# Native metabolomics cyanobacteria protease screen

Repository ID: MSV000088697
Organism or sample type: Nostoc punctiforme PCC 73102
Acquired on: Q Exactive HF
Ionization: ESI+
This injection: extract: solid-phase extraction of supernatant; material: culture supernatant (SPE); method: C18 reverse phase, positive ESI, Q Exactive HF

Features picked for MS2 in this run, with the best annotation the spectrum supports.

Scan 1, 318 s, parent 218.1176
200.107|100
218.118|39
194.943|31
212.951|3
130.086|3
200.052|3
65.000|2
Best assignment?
Likely formula C13H15NO2 ([M+H]+, ion C13H16NO2+). Class: Indoles and derivatives. Confidence 0.94.
Structure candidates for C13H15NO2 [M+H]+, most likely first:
4-(1H-indol-3-yl)-3-methylbutanoic acid, CC(CC(=O)O)Cc1c[nH]c2ccccc12, p=0.46
3-hydroxy-5-(1H-indol-3-yl)pentan-2-one, CC(=O)C(O)CCc1c[nH]c2ccccc12, p=0.12
CCC(=O)C(O)Cc1c[nH]c2ccccc12 (in silico), p=0.04
1-hydroxy-1-(1H-indol-3-yl)-3-methylbutan-2-one, CC(C)C(=O)C(O)c1c[nH]c2ccccc12, p=0.03
not listed, p=0.35
Peak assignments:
200.107 C13H14NO+
218.118 C13H16NO2+ (precursor)

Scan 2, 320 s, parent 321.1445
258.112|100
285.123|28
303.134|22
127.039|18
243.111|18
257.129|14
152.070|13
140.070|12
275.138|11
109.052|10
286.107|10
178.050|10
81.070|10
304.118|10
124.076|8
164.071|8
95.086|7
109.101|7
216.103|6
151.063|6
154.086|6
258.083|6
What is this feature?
Ion formula C16H21N2O5+; adduct and structure open. Confidence 0.99.
Peak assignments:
81.070 C6H9+
95.086 C7H11+
109.052 C6H7NO+•
109.101 C8H13+
124.076 C7H10NO+
127.039 C6H7O3+
140.070 C7H10NO2+
152.070 C8H10NO2+
154.086 C8H12NO2+
164.071 C9H10NO2+
178.050 C9H8NO3+
216.103 C13H14NO2+
243.111 C11H17NO5+•
257.129 C15H17N2O2+
258.112 C15H16NO3+
285.123 C16H17N2O3+
303.134 C16H19N2O4+

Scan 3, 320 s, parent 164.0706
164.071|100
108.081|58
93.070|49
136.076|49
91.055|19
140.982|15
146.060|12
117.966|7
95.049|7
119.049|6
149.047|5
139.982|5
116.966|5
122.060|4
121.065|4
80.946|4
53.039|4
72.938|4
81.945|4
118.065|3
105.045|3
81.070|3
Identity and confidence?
Ion formula C9H10NO2+; adduct and structure open. Confidence 1.00.
Peak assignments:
53.039 C4H5+
81.070 C6H9+
91.055 C7H7+
93.070 C7H9+
95.049 C6H7O+
108.081 C7H10N+
118.065 C8H8N+
119.049 C8H7O+
121.065 C8H9O+
122.060 C7H8NO+
136.076 C8H10NO+
146.060 C9H8NO+
164.071 C9H10NO2+ (precursor)

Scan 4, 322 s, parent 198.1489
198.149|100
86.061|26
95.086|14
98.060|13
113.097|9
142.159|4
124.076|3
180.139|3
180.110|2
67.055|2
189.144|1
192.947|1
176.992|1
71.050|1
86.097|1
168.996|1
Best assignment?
Ion formula C11H20NO2+; adduct and structure open. Confidence 1.00.
Peak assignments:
67.055 C5H7+
71.050 C4H7O+
86.061 C4H8NO+
86.097 C5H12N+
95.086 C7H11+
98.060 C5H8NO+
113.097 C7H13O+
124.076 C7H10NO+
142.159 C9H20N+
180.139 C11H18NO+
198.149 C11H20NO2+ (precursor)

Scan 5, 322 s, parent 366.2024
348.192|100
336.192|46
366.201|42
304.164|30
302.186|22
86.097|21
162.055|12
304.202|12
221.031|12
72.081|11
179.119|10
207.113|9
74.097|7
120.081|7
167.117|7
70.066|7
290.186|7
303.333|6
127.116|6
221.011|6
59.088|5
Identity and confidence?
Likely formula C18H27N3O5 ([M+H]+, ion C18H28N3O5+). Confidence 0.80.
Peak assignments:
70.066 C4H8N+
72.081 C4H10N+
74.097 C4H12N+
86.097 C5H12N+
120.081 C8H10N+
162.055 C9H8NO2+
167.117 C9H15N2O+
179.119 C10H15N2O+
207.113 C11H15N2O2+
221.031 C10H7NO5+•
302.186 C17H24N3O2+
304.202 C17H26N3O2+
336.192 C17H26N3O4+
348.192 C18H26N3O4+
366.201 C18H28N3O5+ (precursor)

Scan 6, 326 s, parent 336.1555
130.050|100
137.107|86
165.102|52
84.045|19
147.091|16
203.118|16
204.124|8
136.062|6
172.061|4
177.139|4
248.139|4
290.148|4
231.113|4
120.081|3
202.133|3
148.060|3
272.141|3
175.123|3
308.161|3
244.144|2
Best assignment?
Likely formula C16H21N3O5 ([M+H]+, ion C16H22N3O5+). Confidence 0.79.
Peak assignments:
84.045 C4H6NO+
130.050 C5H8NO3+
137.107 C8H13N2+
147.091 C9H11N2+
165.102 C9H13N2O+
172.061 C7H10NO4+
177.139 C11H17N2+
203.118 C12H15N2O+
204.124 C9H18NO4+

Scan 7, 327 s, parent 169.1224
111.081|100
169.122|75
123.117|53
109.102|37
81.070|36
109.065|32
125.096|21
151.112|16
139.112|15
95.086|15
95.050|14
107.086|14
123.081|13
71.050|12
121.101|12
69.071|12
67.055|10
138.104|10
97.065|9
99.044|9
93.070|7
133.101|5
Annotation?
Likely formula C10H16O2 ([M+H]+, ion C10H17O2+). Confidence 0.81.
Peak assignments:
67.055 C5H7+
69.071 C5H9+
71.050 C4H7O+
81.070 C6H9+
93.070 C7H9+
95.050 C6H7O+
95.086 C7H11+
97.065 C6H9O+
99.044 C5H7O2+
107.086 C8H11+
109.065 C7H9O+
109.102 C8H13+
111.081 C7H11O+
121.101 C9H13+
123.081 C8H11O+
123.117 C9H15+
125.096 C8H13O+
133.101 C10H13+
139.112 C9H15O+
151.112 C10H15O+
169.122 C10H17O2+ (precursor)

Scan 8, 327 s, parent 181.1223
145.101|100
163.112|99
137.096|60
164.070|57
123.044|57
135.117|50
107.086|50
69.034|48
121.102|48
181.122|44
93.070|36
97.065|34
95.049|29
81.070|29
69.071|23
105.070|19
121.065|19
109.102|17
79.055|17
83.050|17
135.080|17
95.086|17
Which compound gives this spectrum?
Ion formula C11H17O2+; adduct and structure open. Confidence 1.00.
Peak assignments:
69.034 C4H5O+
69.071 C5H9+
79.055 C6H7+
81.070 C6H9+
83.050 C5H7O+
93.070 C7H9+
95.049 C6H7O+
95.086 C7H11+
97.065 C6H9O+
105.070 C8H9+
107.086 C8H11+
109.102 C8H13+
121.065 C8H9O+
121.102 C9H13+
123.044 C7H7O2+
135.080 C9H11O+
135.117 C10H15+
137.096 C9H13O+
145.101 C11H13+
163.112 C11H15O+
181.122 C11H17O2+ (precursor)

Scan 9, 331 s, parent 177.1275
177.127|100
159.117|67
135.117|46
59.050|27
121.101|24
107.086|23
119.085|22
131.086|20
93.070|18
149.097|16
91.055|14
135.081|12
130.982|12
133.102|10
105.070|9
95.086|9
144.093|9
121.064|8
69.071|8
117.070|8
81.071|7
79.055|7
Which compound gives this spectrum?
Ion formula C12H17O+; adduct and structure open. Confidence 1.00.
Peak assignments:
59.050 C3H7O+
69.071 C5H9+
79.055 C6H7+
81.071 C6H9+
91.055 C7H7+
93.070 C7H9+
95.086 C7H11+
105.070 C8H9+
107.086 C8H11+
117.070 C9H9+
119.085 C9H11+
121.064 C8H9O+
121.101 C9H13+
131.086 C10H11+
133.102 C10H13+
135.081 C9H11O+
135.117 C10H15+
144.093 C11H12+•
149.097 C10H13O+
159.117 C12H15+
177.127 C12H17O+ (precursor)

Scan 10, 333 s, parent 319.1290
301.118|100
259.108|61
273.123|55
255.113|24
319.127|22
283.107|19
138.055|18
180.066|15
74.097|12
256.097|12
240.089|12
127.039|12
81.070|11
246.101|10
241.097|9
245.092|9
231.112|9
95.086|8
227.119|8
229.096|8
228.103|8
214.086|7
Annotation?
Likely formula C16H18N2O5 ([M+H]+, ion C16H19N2O5+). Confidence 0.88.
Peak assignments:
74.097 C4H12N+
81.070 C6H9+
95.086 C7H11+
127.039 C6H7O3+
138.055 C7H8NO2+
180.066 C9H10NO3+
214.086 C13H12NO2+
227.119 C14H15N2O+
228.103 C14H14NO2+
240.089 C14H12N2O2+•
245.092 C13H13N2O3+
255.113 C15H15N2O2+
256.097 C15H14NO3+
259.108 C14H15N2O3+
273.123 C15H17N2O3+
283.107 C16H15N2O3+
301.118 C16H17N2O4+
319.127 C16H19N2O5+ (precursor)

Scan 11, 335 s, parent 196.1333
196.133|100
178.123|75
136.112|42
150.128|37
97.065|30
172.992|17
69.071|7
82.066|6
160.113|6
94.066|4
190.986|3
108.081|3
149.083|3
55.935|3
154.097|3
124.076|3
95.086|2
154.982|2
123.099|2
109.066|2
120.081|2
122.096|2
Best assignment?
Ion formula C11H18NO2+; adduct and structure open. Confidence 0.98.
Peak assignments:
69.071 C5H9+
82.066 C5H8N+
94.066 C6H8N+
97.065 C6H9O+
108.081 C7H10N+
136.112 C9H14N+
150.128 C10H16N+
160.113 C11H14N+
178.123 C11H16NO+
196.133 C11H18NO2+ (precursor)

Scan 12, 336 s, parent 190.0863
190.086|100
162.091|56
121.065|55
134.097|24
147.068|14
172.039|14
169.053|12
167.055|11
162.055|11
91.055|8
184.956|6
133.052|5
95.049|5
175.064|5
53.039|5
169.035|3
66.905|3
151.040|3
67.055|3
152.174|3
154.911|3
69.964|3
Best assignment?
Ion formula C11H12NO2+; adduct and structure open. Confidence 1.00.
Peak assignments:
53.039 C4H5+
67.055 C5H7+
91.055 C7H7+
95.049 C6H7O+
121.065 C8H9O+
134.097 C9H12N+
147.068 C9H9NO+•
162.055 C9H8NO2+
162.091 C10H12NO+
190.086 C11H12NO2+ (precursor)
